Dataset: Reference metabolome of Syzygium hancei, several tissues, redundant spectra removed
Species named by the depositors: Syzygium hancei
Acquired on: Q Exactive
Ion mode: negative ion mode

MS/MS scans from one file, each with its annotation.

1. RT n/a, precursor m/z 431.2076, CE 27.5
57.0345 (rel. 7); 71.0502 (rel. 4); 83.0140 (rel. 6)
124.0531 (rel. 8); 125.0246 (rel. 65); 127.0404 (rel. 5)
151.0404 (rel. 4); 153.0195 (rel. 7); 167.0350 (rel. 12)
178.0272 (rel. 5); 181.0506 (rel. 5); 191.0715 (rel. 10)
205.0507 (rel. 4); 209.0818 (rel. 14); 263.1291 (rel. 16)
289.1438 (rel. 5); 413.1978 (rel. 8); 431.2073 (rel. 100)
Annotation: Likely formula C24H32O7 ([M-H]-, ion C24H31O7-).
Peaks:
  m/z 57.0345 C3H5O-
  m/z 71.0502 C4H7O-
  m/z 83.0140 C4H3O2-
  m/z 124.0531 C7H8O2-•
  m/z 125.0246 C6H5O3-
  m/z 127.0404 C6H7O3-
  m/z 151.0404 C8H7O3-
  m/z 153.0195 C7H5O4-
  m/z 167.0350 C8H7O4-
  m/z 181.0506 C9H9O4-
  m/z 191.0715 C11H11O3-
  m/z 205.0507 C11H9O4-
  m/z 209.0818 C11H13O4-
  m/z 263.1291 C15H19O4-
  m/z 413.1978 C24H29O6- (loss of H2O)
  m/z 431.2073 C24H31O7- precursor

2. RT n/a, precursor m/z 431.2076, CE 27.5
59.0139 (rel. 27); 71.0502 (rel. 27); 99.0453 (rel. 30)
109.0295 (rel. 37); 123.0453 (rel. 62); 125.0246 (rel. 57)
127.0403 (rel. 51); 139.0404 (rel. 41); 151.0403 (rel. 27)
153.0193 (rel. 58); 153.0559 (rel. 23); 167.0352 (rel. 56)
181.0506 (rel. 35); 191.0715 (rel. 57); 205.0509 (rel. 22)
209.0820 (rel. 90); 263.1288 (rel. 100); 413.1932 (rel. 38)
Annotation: No confident match or formula.

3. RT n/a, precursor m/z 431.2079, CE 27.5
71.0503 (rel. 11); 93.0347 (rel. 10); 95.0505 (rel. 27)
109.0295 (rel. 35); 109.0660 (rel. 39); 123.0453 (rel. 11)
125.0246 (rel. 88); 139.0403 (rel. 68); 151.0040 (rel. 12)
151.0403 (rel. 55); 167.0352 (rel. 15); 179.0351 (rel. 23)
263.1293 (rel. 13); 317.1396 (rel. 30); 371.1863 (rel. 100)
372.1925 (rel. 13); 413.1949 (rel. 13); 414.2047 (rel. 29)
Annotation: Composition C24H31O7-; not identified further.
Peaks:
  m/z 71.0503 C4H7O-
  m/z 93.0347 C6H5O-
  m/z 95.0505 C6H7O-
  m/z 109.0295 C6H5O2-
  m/z 109.0660 C7H9O-
  m/z 123.0453 C7H7O2-
  m/z 125.0246 C6H5O3-
  m/z 139.0403 C7H7O3-
  m/z 151.0403 C8H7O3-
  m/z 167.0352 C8H7O4-
  m/z 179.0351 C9H7O4-
  m/z 263.1293 C15H19O4-
  m/z 317.1396 C18H21O5-
  m/z 371.1863 C22H27O5- (loss of C2H4O2)
  m/z 414.2047 C24H30O6-•

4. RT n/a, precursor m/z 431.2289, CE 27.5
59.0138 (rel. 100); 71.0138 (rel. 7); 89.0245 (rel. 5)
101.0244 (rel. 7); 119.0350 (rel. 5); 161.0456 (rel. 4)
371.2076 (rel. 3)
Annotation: Composition C21H35O9-; not identified further.
Peaks:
  m/z 59.0138 C2H3O2-
  m/z 71.0138 C3H3O2-
  m/z 89.0245 C3H5O3-
  m/z 101.0244 C4H5O3-
  m/z 119.0350 C4H7O4-

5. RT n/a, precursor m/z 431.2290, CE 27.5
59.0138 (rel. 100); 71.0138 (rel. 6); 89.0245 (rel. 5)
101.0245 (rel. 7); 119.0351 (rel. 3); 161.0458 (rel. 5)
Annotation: Composition C21H35O9-; not identified further.
Peaks:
  m/z 59.0138 C2H3O2-
  m/z 71.0138 C3H3O2-
  m/z 89.0245 C3H5O3-
  m/z 101.0245 C4H5O3-
  m/z 161.0458 C6H9O5-

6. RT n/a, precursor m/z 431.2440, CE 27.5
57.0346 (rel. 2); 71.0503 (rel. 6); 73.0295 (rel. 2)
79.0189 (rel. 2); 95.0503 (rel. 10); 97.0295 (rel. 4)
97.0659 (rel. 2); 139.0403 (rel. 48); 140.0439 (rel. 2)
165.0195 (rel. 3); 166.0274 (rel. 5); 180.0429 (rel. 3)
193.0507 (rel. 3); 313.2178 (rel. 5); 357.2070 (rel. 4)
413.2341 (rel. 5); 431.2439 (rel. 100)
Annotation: Likely formula C25H36O6 ([M-H]-, ion C25H35O6-).
Peaks:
  m/z 57.0346 C3H5O-
  m/z 71.0503 C4H7O-
  m/z 95.0503 C6H7O-
  m/z 97.0295 C5H5O2-
  m/z 139.0403 C7H7O3-
  m/z 165.0195 C8H5O4-
  m/z 166.0274 C8H6O4-•
  m/z 193.0507 C10H9O4-
  m/z 313.2178 C21H29O2-
  m/z 357.2070 C22H29O4- (loss of C3H6O2)
  m/z 413.2341 C25H33O5- (loss of H2O)
  m/z 431.2439 C25H35O6- precursor

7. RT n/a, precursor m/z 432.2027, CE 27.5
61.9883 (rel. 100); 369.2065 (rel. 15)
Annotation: Composition C23H30NO7-; not identified further.

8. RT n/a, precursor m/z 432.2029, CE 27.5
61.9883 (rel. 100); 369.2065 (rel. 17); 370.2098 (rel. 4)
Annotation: Composition C23H30NO7-; not identified further.

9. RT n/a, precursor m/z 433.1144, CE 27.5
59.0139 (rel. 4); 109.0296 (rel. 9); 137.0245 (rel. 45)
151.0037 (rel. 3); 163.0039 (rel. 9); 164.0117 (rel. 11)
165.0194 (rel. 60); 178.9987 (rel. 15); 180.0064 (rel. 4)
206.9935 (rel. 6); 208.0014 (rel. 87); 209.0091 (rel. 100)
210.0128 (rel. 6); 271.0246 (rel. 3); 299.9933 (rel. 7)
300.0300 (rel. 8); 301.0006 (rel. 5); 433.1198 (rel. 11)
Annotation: Likely formula C21H22O10 ([M-H]-, ion C21H21O10-).
Peaks:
  m/z 109.0296 C6H5O2-
  m/z 137.0245 C7H5O3-
  m/z 165.0194 C8H5O4-
  m/z 209.0091 C9H5O6-
  m/z 433.1198 C21H21O10- precursor

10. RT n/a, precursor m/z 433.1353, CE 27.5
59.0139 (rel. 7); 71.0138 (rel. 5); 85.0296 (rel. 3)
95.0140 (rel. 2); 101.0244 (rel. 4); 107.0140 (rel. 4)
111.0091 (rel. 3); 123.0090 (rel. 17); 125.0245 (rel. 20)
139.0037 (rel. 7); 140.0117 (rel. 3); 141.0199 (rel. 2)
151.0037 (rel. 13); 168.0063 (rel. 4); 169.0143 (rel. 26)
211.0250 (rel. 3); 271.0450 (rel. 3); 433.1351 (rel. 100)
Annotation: Likely formula C18H26O12 ([M-H]-, ion C18H25O12-).
Peaks:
  m/z 59.0139 C2H3O2-
  m/z 71.0138 C3H3O2-
  m/z 85.0296 C4H5O2-
  m/z 95.0140 C5H3O2-
  m/z 101.0244 C4H5O3-
  m/z 111.0091 C5H3O3-
  m/z 125.0245 C6H5O3-
  m/z 140.0117 C6H4O4-•
  m/z 141.0199 C6H5O4-
  m/z 168.0063 C7H4O5-•
  m/z 169.0143 C7H5O5-
  m/z 211.0250 C9H7O6-
  m/z 433.1351 C18H25O12- precursor

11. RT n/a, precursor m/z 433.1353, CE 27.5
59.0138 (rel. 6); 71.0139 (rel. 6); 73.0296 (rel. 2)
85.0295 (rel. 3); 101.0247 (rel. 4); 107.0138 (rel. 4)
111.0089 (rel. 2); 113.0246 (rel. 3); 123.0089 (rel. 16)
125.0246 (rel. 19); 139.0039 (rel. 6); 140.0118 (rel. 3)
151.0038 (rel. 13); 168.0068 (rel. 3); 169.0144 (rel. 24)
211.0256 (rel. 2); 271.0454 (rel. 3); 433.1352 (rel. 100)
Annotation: Likely formula C18H26O12 ([M-H]-, ion C18H25O12-).
Peaks:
  m/z 59.0138 C2H3O2-
  m/z 71.0139 C3H3O2-
  m/z 73.0296 C3H5O2-
  m/z 85.0295 C4H5O2-
  m/z 101.0247 C4H5O3-
  m/z 111.0089 C5H3O3-
  m/z 113.0246 C5H5O3-
  m/z 125.0246 C6H5O3-
  m/z 140.0118 C6H4O4-•
  m/z 168.0068 C7H4O5-•
  m/z 169.0144 C7H5O5-
  m/z 211.0256 C9H7O6-
  m/z 271.0454 C11H11O8-
  m/z 433.1352 C18H25O12- precursor

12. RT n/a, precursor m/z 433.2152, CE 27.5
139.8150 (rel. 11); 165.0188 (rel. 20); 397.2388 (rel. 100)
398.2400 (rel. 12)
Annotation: Composition C25H34ClO4-; not identified further.
Peaks:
  m/z 165.0188 C8H5O4-
  m/z 397.2388 C25H33O4- (loss of HCl)

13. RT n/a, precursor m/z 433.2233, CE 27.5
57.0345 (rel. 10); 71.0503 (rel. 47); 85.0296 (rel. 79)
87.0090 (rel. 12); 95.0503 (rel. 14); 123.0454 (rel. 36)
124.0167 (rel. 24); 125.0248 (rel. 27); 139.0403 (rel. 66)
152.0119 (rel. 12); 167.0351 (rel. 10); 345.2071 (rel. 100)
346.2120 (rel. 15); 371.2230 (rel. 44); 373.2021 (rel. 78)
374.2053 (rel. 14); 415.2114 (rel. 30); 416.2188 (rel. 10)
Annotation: Composition C24H33O7-; not identified further.
Peaks:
  m/z 57.0345 C3H5O-
  m/z 71.0503 C4H7O-
  m/z 85.0296 C4H5O2-
  m/z 87.0090 C3H3O3-
  m/z 95.0503 C6H7O-
  m/z 123.0454 C7H7O2-
  m/z 124.0167 C6H4O3-•
  m/z 125.0248 C6H5O3-
  m/z 139.0403 C7H7O3-
  m/z 152.0119 C7H4O4-•
  m/z 167.0351 C8H7O4-
  m/z 345.2071 C21H29O4- (loss of C3H4O3)
  m/z 371.2230 C23H31O4- (loss of CH2O3)
  m/z 373.2021 C22H29O5- (loss of C2H4O2)

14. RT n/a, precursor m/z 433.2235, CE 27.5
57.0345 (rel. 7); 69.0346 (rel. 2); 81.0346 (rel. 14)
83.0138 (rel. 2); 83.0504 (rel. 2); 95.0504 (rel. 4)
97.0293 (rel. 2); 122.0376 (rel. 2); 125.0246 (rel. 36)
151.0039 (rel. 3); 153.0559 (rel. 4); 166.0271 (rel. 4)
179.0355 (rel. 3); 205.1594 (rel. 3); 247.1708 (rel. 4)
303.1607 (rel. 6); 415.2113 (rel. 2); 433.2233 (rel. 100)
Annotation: Composition C24H33O7-; not identified further.
Peaks:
  m/z 57.0345 C3H5O-
  m/z 69.0346 C4H5O-
  m/z 81.0346 C5H5O-
  m/z 83.0138 C4H3O2-
  m/z 83.0504 C5H7O-
  m/z 95.0504 C6H7O-
  m/z 97.0293 C5H5O2-
  m/z 125.0246 C6H5O3-
  m/z 153.0559 C8H9O3-
  m/z 166.0271 C8H6O4-•
  m/z 179.0355 C9H7O4-
  m/z 205.1594 C14H21O-
  m/z 247.1708 C16H23O2-
  m/z 303.1607 C18H23O4-
  m/z 433.2233 C24H33O7- precursor

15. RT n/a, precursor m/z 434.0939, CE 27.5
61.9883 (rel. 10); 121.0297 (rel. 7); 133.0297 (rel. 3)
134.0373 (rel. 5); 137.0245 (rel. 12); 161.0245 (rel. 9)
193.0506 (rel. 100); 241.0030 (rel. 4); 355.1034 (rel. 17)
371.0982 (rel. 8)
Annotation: The ion is best explained as C16H20NO13-.
Peaks:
  m/z 121.0297 C7H5O2-
  m/z 137.0245 C7H5O3-
  m/z 161.0245 C9H5O3-
  m/z 193.0506 C10H9O4-

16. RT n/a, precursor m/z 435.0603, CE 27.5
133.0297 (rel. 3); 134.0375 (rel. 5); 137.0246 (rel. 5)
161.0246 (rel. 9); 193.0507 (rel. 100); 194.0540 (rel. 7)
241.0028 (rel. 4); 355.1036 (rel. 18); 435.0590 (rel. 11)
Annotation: Likely formula C16H20O12S ([M-H]-, ion C16H19O12S-).
Peaks:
  m/z 137.0246 C7H5O3-
  m/z 161.0246 C9H5O3-
  m/z 193.0507 C10H9O4-
  m/z 241.0028 C6H9O8S-
  m/z 355.1036 C16H19O9- (loss of SO3)
  m/z 435.0590 C16H19O12S- precursor

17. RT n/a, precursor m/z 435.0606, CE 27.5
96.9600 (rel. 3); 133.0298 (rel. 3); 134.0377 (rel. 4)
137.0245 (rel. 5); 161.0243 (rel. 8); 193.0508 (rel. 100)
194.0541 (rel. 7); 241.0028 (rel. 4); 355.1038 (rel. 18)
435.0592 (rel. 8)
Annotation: Likely formula C16H20O12S ([M-H]-, ion C16H19O12S-).
Peaks:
  m/z 137.0245 C7H5O3-
  m/z 161.0243 C9H5O3-
  m/z 193.0508 C10H9O4-
  m/z 241.0028 C6H9O8S-
  m/z 355.1038 C16H19O9- (loss of SO3)
  m/z 435.0592 C16H19O12S- precursor

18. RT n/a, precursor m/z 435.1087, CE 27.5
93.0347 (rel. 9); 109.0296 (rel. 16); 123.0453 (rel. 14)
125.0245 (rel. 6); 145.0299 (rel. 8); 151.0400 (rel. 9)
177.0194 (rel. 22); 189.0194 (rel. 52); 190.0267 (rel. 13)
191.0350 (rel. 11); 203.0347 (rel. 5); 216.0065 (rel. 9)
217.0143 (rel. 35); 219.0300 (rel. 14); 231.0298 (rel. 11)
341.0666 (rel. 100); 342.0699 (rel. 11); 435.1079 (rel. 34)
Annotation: Likely formula C24H20O8 ([M-H]-, ion C24H19O8-). Likely class: Flavonoids.
Peaks:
  m/z 93.0347 C6H5O-
  m/z 109.0296 C6H5O2-
  m/z 123.0453 C7H7O2-
  m/z 125.0245 C6H5O3-
  m/z 145.0299 C9H5O2-
  m/z 151.0400 C8H7O3-
  m/z 177.0194 C9H5O4-
  m/z 190.0267 C10H6O4-•
  m/z 191.0350 C10H7O4-
  m/z 203.0347 C11H7O4-
  m/z 219.0300 C11H7O5-
  m/z 231.0298 C12H7O5-
  m/z 341.0666 C18H13O7- (loss of C6H6O)
  m/z 435.1079 C24H19O8- precursor
Chance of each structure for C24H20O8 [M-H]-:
  O=C1CC(c2ccc(O)cc2)c2c(O)cc3c(c2O1)CC(O)C(c1ccc(O)c(O)c1)O3 (in silico), p=9%
  O=C1CC(c2ccc(O)cc2)c2c(cc(O)c3c2OC(c2ccc(O)c(O)c2)C(O)C3)O1, p=8%
  not listed, p=83%

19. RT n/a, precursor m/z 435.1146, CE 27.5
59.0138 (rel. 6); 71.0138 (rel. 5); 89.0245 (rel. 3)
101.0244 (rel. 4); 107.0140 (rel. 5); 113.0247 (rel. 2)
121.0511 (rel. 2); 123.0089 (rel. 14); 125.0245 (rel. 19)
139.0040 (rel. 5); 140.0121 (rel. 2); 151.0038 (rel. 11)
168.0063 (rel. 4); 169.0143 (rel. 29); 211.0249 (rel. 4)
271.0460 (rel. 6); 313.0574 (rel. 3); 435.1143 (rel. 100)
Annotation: Composition C17H23O13-; not identified further.
Peaks:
  m/z 59.0138 C2H3O2-
  m/z 71.0138 C3H3O2-
  m/z 89.0245 C3H5O3-
  m/z 101.0244 C4H5O3-
  m/z 113.0247 C5H5O3-
  m/z 121.0511 C4H9O4-
  m/z 125.0245 C6H5O3-
  m/z 168.0063 C7H4O5-•
  m/z 169.0143 C7H5O5-
  m/z 211.0249 C9H7O6-
  m/z 271.0460 C11H11O8-
  m/z 313.0574 C13H13O9-
  m/z 435.1143 C17H23O13- precursor

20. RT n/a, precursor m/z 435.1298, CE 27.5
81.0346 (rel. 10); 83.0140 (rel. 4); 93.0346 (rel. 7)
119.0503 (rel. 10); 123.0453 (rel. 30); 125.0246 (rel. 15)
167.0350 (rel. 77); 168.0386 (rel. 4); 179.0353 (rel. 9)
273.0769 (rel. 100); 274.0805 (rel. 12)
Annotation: Level 2: Phloridzin | C21H24O10 | [M-H]- | O=C(CCc1ccc(O)cc1)c1c(O)cc(O)cc1OC1OC(CO)C(O)C(O)C1O Regioisomers cannot be ruled out by MS2. Belongs to Phenylpropanoids and polyketides > Flavonoids.
Peaks:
  m/z 81.0346 C5H5O-
  m/z 83.0140 C4H3O2-
  m/z 93.0346 C6H5O-
  m/z 119.0503 C8H7O-
  m/z 123.0453 C7H7O2-
  m/z 125.0246 C6H5O3-
  m/z 167.0350 C8H7O4-
  m/z 179.0353 C9H7O4-
  m/z 273.0769 C15H13O5-

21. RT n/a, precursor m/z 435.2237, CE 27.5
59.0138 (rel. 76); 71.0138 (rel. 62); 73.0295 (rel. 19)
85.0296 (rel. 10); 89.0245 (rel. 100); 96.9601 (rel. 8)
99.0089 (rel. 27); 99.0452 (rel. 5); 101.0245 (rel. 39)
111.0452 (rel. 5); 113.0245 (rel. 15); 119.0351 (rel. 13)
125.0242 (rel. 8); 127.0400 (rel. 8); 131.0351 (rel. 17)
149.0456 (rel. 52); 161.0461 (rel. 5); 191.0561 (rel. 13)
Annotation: Likely formula C20H36O10 ([M-H]-, ion C20H35O10-).
Peaks:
  m/z 59.0138 C2H3O2-
  m/z 71.0138 C3H3O2-
  m/z 73.0295 C3H5O2-
  m/z 85.0296 C4H5O2-
  m/z 89.0245 C3H5O3-
  m/z 99.0089 C4H3O3-
  m/z 99.0452 C5H7O2-
  m/z 101.0245 C4H5O3-
  m/z 111.0452 C6H7O2-
  m/z 113.0245 C5H5O3-
  m/z 119.0351 C4H7O4-
  m/z 125.0242 C6H5O3-
  m/z 127.0400 C6H7O3-
  m/z 131.0351 C5H7O4-
  m/z 149.0456 C5H9O5-
  m/z 161.0461 C6H9O5-
  m/z 191.0561 C7H11O6-

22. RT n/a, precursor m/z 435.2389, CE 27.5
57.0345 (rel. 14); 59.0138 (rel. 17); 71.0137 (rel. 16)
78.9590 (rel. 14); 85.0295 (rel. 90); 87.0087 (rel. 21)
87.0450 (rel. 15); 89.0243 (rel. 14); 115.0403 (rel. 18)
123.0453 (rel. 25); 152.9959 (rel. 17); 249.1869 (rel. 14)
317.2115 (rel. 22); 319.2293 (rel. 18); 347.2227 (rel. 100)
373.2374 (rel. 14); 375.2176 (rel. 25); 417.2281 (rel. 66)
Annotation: Composition C24H35O7-; not identified further.
Peaks:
  m/z 57.0345 C3H5O-
  m/z 59.0138 C2H3O2-
  m/z 71.0137 C3H3O2-
  m/z 85.0295 C4H5O2-
  m/z 87.0087 C3H3O3-
  m/z 87.0450 C4H7O2-
  m/z 89.0243 C3H5O3-
  m/z 115.0403 C5H7O3-
  m/z 123.0453 C7H7O2-
  m/z 249.1869 C16H25O2-
  m/z 319.2293 C20H31O3-
  m/z 347.2227 C21H31O4- (loss of C3H4O3)
  m/z 375.2176 C22H31O5- (loss of C2H4O2)
  m/z 417.2281 C24H33O6- (loss of H2O)

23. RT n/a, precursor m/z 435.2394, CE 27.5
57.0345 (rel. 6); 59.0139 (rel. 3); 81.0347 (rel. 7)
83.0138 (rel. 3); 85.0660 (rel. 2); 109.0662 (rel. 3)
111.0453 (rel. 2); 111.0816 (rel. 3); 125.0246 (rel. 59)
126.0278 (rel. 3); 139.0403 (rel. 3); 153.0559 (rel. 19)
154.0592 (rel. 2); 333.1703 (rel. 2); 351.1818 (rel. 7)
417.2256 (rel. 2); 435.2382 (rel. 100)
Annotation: Ion formula probably C24H35O7-.
Peaks:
  m/z 57.0345 C3H5O-
  m/z 59.0139 C2H3O2-
  m/z 81.0347 C5H5O-
  m/z 83.0138 C4H3O2-
  m/z 109.0662 C7H9O-
  m/z 111.0816 C7H11O-
  m/z 125.0246 C6H5O3-
  m/z 139.0403 C7H7O3-
  m/z 153.0559 C8H9O3-
  m/z 351.1818 C19H27O6- (loss of C5H8O)
  m/z 435.2382 C24H35O7- precursor

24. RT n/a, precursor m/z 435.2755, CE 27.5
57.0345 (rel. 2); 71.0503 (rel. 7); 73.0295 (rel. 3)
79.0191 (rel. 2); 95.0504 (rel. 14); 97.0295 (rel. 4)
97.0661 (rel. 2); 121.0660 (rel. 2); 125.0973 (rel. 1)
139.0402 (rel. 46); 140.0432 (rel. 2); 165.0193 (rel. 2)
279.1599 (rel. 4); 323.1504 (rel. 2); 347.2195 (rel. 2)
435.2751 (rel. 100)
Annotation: Likely formula C25H40O6 ([M-H]-, ion C25H39O6-).
Peaks:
  m/z 57.0345 C3H5O-
  m/z 71.0503 C4H7O-
  m/z 73.0295 C3H5O2-
  m/z 79.0191 C5H3O-
  m/z 95.0504 C6H7O-
  m/z 97.0295 C5H5O2-
  m/z 97.0661 C6H9O-
  m/z 139.0402 C7H7O3-
  m/z 165.0193 C8H5O4-
  m/z 279.1599 C16H23O4-
  m/z 323.1504 C17H23O6-
  m/z 435.2751 C25H39O6- precursor

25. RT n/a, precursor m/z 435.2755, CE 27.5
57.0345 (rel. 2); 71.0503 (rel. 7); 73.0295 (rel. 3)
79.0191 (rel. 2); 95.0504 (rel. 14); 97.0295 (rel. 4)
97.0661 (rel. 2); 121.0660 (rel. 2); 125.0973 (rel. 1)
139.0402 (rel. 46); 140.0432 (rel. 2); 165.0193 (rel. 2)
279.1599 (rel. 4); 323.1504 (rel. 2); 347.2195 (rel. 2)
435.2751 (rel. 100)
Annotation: Likely formula C25H40O6 ([M-H]-, ion C25H39O6-).
Peaks:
  m/z 57.0345 C3H5O-
  m/z 71.0503 C4H7O-
  m/z 73.0295 C3H5O2-
  m/z 79.0191 C5H3O-
  m/z 95.0504 C6H7O-
  m/z 97.0295 C5H5O2-
  m/z 97.0661 C6H9O-
  m/z 139.0402 C7H7O3-
  m/z 165.0193 C8H5O4-
  m/z 279.1599 C16H23O4-
  m/z 323.1504 C17H23O6-
  m/z 435.2751 C25H39O6- precursor

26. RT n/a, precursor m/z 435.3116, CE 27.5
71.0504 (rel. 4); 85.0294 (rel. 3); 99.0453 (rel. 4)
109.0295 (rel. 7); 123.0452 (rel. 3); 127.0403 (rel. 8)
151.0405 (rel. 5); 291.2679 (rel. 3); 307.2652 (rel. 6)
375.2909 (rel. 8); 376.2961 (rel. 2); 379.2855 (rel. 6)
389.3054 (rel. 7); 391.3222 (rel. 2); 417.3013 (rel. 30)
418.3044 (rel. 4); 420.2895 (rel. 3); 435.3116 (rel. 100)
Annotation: Composition C26H43O5-; not identified further.
Peaks:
  m/z 71.0504 C4H7O-
  m/z 85.0294 C4H5O2-
  m/z 99.0453 C5H7O2-
  m/z 109.0295 C6H5O2-
  m/z 123.0452 C7H7O2-
  m/z 127.0403 C6H7O3-
  m/z 151.0405 C8H7O3-
  m/z 307.2652 C20H35O2-
  m/z 375.2909 C24H39O3- (loss of C2H4O2)
  m/z 379.2855 C23H39O4- (loss of C3H4O)
  m/z 391.3222 C25H43O3- (loss of CO2)
  m/z 417.3013 C26H41O4- (loss of H2O)
  m/z 435.3116 C26H43O5- precursor

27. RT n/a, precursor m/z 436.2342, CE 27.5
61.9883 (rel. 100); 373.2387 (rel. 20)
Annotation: Ion formula probably C23H34NO7-.

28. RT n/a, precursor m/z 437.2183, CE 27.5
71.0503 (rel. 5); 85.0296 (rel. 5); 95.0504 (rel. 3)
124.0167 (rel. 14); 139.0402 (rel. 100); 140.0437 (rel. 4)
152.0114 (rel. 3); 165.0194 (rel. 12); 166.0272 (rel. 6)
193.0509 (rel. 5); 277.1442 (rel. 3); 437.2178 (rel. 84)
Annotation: Likely formula C23H34O8 ([M-H]-, ion C23H33O8-).
Peaks:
  m/z 71.0503 C4H7O-
  m/z 85.0296 C4H5O2-
  m/z 124.0167 C6H4O3-•
  m/z 139.0402 C7H7O3-
  m/z 165.0194 C8H5O4-
  m/z 193.0509 C10H9O4-
  m/z 437.2178 C23H33O8- precursor

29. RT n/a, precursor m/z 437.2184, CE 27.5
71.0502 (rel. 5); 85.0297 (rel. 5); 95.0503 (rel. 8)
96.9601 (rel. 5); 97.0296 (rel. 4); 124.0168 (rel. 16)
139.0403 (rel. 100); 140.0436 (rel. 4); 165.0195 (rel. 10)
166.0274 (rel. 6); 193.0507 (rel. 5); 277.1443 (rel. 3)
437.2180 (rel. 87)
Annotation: Likely formula C23H34O8 ([M-H]-, ion C23H33O8-).
Peaks:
  m/z 71.0502 C4H7O-
  m/z 85.0297 C4H5O2-
  m/z 95.0503 C6H7O-
  m/z 97.0296 C5H5O2-
  m/z 124.0168 C6H4O3-•
  m/z 139.0403 C7H7O3-
  m/z 165.0195 C8H5O4-
  m/z 193.0507 C10H9O4-
  m/z 437.2180 C23H33O8- precursor
